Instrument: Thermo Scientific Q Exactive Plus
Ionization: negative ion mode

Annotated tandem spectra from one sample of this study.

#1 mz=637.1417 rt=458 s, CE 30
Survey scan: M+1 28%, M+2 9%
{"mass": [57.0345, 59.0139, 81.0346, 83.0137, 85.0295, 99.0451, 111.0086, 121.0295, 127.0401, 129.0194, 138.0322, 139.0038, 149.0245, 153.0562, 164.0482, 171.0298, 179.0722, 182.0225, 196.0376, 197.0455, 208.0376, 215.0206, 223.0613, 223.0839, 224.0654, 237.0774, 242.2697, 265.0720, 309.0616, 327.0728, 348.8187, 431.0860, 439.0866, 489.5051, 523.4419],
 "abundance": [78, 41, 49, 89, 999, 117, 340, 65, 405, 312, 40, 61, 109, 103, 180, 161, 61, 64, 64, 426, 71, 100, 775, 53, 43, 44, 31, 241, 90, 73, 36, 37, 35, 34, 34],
 "label": ["C3H5O-", "C2H3O2-", "C5H5O-", "C4H3O2-", "C4H5O2-", "C5H7O2-", "C5H3O3-", "C7H5O2-", "C6H7O3-", "C5H5O4-", "", "", "C8H5O3-", "C8H9O3-", "C9H8O3-•", "C7H7O5-", "C10H11O3-", "", "", "C9H9O5-", "", "C8H7O7-", "C11H11O5-", "", "", "C12H13O5-", "", "C13H13O6-", "C14H13O8-", "C14H15O9-", "", "", "", "", ""]}
What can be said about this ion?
C28H29O17-; most likely C28H30O17 as [M-H]-. No structure assigned.

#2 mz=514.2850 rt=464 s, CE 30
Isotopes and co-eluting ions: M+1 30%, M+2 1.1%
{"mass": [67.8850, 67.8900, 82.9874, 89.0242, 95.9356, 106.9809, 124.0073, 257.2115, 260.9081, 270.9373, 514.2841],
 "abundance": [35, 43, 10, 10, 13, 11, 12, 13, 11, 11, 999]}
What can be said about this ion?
Unknown.

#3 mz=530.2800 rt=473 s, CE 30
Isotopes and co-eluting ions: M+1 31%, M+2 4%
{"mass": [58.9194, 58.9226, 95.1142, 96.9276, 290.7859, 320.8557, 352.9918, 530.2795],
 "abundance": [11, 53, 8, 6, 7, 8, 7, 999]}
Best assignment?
No annotation.

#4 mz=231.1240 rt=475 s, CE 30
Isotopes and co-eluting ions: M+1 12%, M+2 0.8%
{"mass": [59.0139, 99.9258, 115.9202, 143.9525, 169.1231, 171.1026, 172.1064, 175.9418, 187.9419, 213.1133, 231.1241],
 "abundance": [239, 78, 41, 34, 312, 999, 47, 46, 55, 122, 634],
 "label": ["C2H3O2- (C9H16O3 lost)", "", "", "", "C10H17O2- (CH2O3 lost)", "C9H15O3- (C2H4O2 lost)", "", "", "", "C11H17O4- (H2O lost)", "C11H19O5- precursor"]}
What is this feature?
The ion is C11H19O5-. Likely class: Hydroxy acids and derivatives.

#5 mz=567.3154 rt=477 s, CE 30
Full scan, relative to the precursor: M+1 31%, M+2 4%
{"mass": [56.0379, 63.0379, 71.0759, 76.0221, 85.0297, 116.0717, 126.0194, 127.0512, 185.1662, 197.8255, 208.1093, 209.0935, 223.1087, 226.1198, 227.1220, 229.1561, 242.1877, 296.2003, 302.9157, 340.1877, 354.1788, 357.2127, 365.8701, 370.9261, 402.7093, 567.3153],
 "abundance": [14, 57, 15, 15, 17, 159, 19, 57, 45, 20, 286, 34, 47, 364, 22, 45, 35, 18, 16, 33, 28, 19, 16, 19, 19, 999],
 "label": ["", "", "", "", "C4H5O2-", "C5H10NO2-", "C5H4NO3-", "C5H7N2O2-", "C10H21N2O-", "", "C10H14N3O2-", "C10H13N2O3-", "C11H15N2O3-", "C10H16N3O3-", "", "C11H21N2O3-", "C12H24N3O2-", "", "", "C16H26N3O5-", "C15H24N5O5-", "C16H29N4O5-", "", "", "", "C26H43N6O8- precursor"]}
Which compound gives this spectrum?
C26H43N6O8-; most likely C26H44N6O8 as [M-H]-. No structure assigned. Likely class: Polypeptides.

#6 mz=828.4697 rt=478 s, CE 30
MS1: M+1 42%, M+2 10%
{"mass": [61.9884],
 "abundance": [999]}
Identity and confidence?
Unknown.

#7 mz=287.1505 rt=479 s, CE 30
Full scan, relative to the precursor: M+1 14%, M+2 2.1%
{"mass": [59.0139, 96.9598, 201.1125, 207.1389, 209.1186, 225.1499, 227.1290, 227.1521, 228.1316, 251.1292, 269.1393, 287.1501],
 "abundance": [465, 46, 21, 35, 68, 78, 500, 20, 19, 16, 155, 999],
 "label": ["C2H3O2-", "", "C10H17O4- (C4H6O2 lost)", "C13H19O2- (CH4O4 lost)", "C12H17O3- (C2H6O3 lost)", "C13H21O3- (CH2O3 lost)", "C12H19O4- (C2H4O2 lost)", "", "", "", "C14H21O5- (H2O lost)", "C14H23O6- precursor"]}
What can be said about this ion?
The ion is C14H23O6-.

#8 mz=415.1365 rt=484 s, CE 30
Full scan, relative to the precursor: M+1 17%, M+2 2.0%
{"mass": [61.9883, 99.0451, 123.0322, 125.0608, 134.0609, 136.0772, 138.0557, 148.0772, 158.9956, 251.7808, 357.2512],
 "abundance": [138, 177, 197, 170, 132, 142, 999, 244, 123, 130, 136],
 "label": ["", "C5H7O2-", "C6H5NO2-•", "C7H9O2-", "C8H8NO-", "C8H10NO-", "C7H8NO2-", "C9H10NO-", "", "", ""]}
What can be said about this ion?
Level 4: C17H23N2O10-.

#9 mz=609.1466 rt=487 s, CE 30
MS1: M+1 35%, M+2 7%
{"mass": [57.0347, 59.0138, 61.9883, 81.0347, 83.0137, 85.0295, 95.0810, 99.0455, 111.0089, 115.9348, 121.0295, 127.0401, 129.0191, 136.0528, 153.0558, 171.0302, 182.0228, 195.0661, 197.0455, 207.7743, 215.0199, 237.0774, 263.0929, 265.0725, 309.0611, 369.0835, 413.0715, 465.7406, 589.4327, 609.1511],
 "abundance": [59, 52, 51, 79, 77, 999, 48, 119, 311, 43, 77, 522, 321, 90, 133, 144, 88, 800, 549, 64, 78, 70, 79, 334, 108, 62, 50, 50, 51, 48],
 "label": ["C3H5O-", "C2H3O2-", "", "C5H5O-", "C4H3O2-", "C4H5O2-", "", "C5H7O2-", "C5H3O3-", "", "C7H5O2-", "C6H7O3-", "C5H5O4-", "", "C8H9O3-", "C7H7O5-", "", "C10H11O4-", "C9H9O5-", "", "C8H7O7-", "C12H13O5-", "C14H15O5-", "C13H13O6-", "C14H13O8-", "C16H17O10-", "C17H17O12- (C10H12O4 lost)", "", "", "C27H29O16- precursor"]}
Annotation?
C27H29O16-; most likely C27H30O16 as [M-H]-. No structure assigned.

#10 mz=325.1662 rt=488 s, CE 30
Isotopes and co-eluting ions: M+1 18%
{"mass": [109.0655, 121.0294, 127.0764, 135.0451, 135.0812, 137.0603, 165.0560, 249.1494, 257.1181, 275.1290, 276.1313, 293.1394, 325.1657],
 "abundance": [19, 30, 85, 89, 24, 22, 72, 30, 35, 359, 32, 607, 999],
 "label": ["", "C7H5O2-", "C7H11O2- (C10H14O4 lost)", "C8H7O2- (C9H18O4 lost)", "", "", "C9H9O3- (C8H16O3 lost)", "C15H21O3- (C2H4O3 lost)", "C16H17O3- (CH8O3 lost)", "C16H19O4- (CH6O2 lost)", "", "C16H21O5- (CH4O lost)", "C17H25O6- precursor"]}
Annotation?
C17H25O6-; most likely C17H26O6 as [M-H]-. No structure assigned.

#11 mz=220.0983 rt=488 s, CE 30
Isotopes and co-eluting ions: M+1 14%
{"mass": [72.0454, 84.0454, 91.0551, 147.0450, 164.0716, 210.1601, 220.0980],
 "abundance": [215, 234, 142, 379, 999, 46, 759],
 "label": ["C3H6NO- (C9H8O2 lost)", "C4H6NO- (C8H8O2 lost)", "C7H7- (C5H7NO3 lost)", "C9H7O2- (C3H7NO lost)", "C9H10NO2- (C3H4O lost)", "", "C12H14NO3- precursor"]}
Best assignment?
The ion is C12H14NO3-.

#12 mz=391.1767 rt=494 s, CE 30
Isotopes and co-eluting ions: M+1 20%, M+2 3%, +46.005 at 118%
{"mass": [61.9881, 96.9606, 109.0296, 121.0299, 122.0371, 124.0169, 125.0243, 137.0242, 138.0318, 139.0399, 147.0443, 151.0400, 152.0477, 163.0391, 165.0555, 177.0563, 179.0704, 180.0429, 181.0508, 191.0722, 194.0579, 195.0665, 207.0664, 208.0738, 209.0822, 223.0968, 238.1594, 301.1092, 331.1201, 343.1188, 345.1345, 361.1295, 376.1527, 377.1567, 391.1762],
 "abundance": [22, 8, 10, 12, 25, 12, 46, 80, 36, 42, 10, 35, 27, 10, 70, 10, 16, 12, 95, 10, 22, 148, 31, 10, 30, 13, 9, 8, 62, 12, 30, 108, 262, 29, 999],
 "label": ["", "", "", "C7H5O2-", "", "", "C6H5O3-", "C7H5O3-", "C7H6O3-•", "C7H7O3-", "", "C8H7O3-", "C8H8O3-•", "", "C9H9O3-", "", "C10H11O3-", "", "C9H9O4-", "", "", "C10H11O4- (C11H16O3 lost)", "C11H11O4- (C10H16O3 lost)", "", "C11H13O4- (C10H14O3 lost)", "C12H15O4- (C9H12O3 lost)", "", "", "C18H19O6- (C3H8O lost)", "C19H19O6- (C2H8O lost)", "C19H21O6- (C2H6O lost)", "C19H21O7- (C2H6 lost)", "C20H24O7-•", "", "C21H27O7- precursor"]}
What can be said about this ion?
The ion is C21H27O7-.

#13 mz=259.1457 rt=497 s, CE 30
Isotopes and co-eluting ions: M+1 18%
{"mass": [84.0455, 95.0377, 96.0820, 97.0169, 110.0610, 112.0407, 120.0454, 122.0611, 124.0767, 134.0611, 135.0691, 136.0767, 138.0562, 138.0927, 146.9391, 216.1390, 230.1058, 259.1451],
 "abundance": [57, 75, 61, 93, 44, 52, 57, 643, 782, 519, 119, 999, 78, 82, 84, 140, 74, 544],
 "label": ["C4H6NO- (C11H13NO lost)", "", "C6H10N- (C9H9NO2 lost)", "", "C6H8NO- (C9H11NO lost)", "C5H6NO2- (C10H13N lost)", "C7H6NO- (C8H13NO lost)", "C7H8NO- (C8H11NO lost)", "C7H10NO- (C8H9NO lost)", "C8H8NO- (C7H11NO lost)", "C8H9NO-•", "C8H10NO- (C7H9NO lost)", "C7H8NO2- (C8H11N lost)", "C8H12NO- (C7H7NO lost)", "", "C14H18NO- (HNCO lost)", "", "C15H19N2O2- precursor"]}
Best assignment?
The ion is C15H19N2O2-.

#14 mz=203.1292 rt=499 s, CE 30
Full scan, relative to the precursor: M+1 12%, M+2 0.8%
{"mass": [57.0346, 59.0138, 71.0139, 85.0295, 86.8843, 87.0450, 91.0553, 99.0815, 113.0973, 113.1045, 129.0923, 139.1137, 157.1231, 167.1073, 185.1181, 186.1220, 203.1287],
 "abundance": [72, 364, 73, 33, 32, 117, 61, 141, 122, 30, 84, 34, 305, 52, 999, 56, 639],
 "label": ["C3H5O- (C7H14O3 lost)", "C2H3O2- (C8H16O2 lost)", "C3H3O2- (C7H16O2 lost)", "", "", "C4H7O2- (C6H12O2 lost)", "C7H7- (C3H12O4 lost)", "C6H11O- (C4H8O3 lost)", "C7H13O- (C3H6O3 lost)", "", "C7H13O2- (C3H6O2 lost)", "", "C9H17O2- (CH2O2 lost)", "C10H15O2- (2 H2O lost)", "C10H17O3- (H2O lost)", "", "C10H19O4- precursor"]}
Best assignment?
The ion is C10H19O4-.

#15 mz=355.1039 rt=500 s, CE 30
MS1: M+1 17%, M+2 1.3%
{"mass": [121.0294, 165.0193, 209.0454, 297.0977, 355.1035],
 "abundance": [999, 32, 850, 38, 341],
 "label": ["C7H5O2-", "", "C10H9O5- (C6H10O4 lost)", "", "C16H19O9- precursor"]}
Which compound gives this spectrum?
C16H19O9-; most likely C16H20O9 as [M-H]-. No structure assigned. Likely class: Benzene and substituted derivatives.
Candidates for C16H20O9 [M-H]-, with the chance of each: O=C(O)COCCOCCOC(=O)c1ccc(C(=O)OCCO)cc1 (in silico) (0.14) | none of these (0.86)

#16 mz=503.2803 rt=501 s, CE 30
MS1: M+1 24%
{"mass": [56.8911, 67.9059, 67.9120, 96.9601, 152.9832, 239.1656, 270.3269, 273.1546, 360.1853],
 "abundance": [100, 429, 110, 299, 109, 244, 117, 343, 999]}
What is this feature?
No confident match or formula.

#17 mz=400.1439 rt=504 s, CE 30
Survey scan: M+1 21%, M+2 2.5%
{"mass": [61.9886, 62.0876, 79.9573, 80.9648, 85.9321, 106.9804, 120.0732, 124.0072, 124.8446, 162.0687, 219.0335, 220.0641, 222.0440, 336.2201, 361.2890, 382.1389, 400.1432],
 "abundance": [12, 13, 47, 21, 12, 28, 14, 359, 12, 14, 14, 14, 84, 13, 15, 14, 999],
 "label": ["", "", "", "HO3S-", "", "C2H3O3S-", "", "C2H6NO3S-", "", "", "", "", "C7H12NO5S- (C11H14O2 lost)", "", "", "", "C18H26NO7S- precursor"]}
Which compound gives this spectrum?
C18H26NO7S-; most likely C18H27NO7S as [M-H]-. No structure assigned.

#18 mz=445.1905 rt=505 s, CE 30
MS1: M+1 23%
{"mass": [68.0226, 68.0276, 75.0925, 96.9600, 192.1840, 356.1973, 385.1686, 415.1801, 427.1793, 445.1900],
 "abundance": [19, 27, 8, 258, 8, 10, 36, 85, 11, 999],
 "label": ["", "", "", "HO4S-", "", "", "C19H29O6S- (C2H4O2 lost)", "C20H31O7S- (CH2O lost)", "C21H31O7S- (H2O lost)", "C21H33O8S- precursor"]}
What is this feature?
The ion is C21H33O8S-.
